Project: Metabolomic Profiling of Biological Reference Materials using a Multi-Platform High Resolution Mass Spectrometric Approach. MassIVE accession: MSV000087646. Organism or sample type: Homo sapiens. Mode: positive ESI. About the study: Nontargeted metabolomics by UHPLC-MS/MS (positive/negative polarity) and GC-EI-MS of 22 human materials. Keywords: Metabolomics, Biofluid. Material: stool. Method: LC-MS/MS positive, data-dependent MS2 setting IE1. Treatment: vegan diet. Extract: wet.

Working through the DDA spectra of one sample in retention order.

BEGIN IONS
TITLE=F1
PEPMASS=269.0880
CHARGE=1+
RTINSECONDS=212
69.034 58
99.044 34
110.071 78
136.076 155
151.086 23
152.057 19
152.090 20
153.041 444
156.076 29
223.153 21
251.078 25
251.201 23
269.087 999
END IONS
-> Likely formula C10H12N4O5 ([M+H]+, ion C10H13N4O5+). Estimated probability 0.95.
Candidates, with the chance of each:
Ribitylaminouracils 17, OCC(O)C(O)C(O)Cn1cnc2c(O)nc(O)nc21 as [M+H-H2O]+ 0.08
O=c1[nH]c(=O)c2ncn(C3CC(O)C(CO)O3)c2[nH]1 as [M+H]+ 0.05
Oxetanocin X, OCC1OC(n2cnc3c(O)nc(O)nc32)C1CO as [M+H]+ 0.05
xanthosine, O=c1nc(O)c2c(ncn2C2CC(O)C(CO)O2)[nH]1 as [M+H]+ 0.05
O=c1[nH]c(=O)n(C2CC(O)C(CO)O2)c2nc[nH]c12 as [M+H]+ 0.04
other 0.73
Peak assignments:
69.034: C4H5O+
99.044: C5H7O2+
110.071: C5H8N3+
136.076: C8H10NO+
151.086: C8H11N2O+
153.041: C5H5N4O2+
156.076: C6H10N3O2+
251.078: C10H11N4O4+ (loss of H2O)
269.087: C10H13N4O5+ (precursor)

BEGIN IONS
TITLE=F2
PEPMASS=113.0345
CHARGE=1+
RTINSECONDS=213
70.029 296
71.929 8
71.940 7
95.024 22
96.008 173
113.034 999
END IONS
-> Likely formula C4H4N2O2 ([M+H]+, ion C4H5N2O2+). Class: Diazines. Estimated probability 1.00.
Candidates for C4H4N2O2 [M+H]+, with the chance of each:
Uracil, O=c1cc[nH]c(=O)[nH]1 0.39
other 0.61
Peak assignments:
70.029: C3H4NO+ (loss of HNCO)
95.024: C4H3N2O+ (loss of H2O)
96.008: C4H2NO2+ (loss of NH3)
113.034: C4H5N2O2+ (precursor)

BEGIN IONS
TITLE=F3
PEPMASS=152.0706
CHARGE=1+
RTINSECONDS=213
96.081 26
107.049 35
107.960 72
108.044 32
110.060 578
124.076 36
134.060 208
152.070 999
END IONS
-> Composition C8H10NO2+; not identified further. Estimated probability 1.00.
Peak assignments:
96.081: C6H10N+ (loss of C2O2)
107.049: C7H7O+ (loss of CH3NO)
108.044: C6H6NO+ (loss of C2H4O)
110.060: C6H8NO+ (loss of C2H2O)
124.076: C7H10NO+ (loss of CO)
134.060: C8H8NO+ (loss of H2O)
152.070: C8H10NO2+ (precursor)
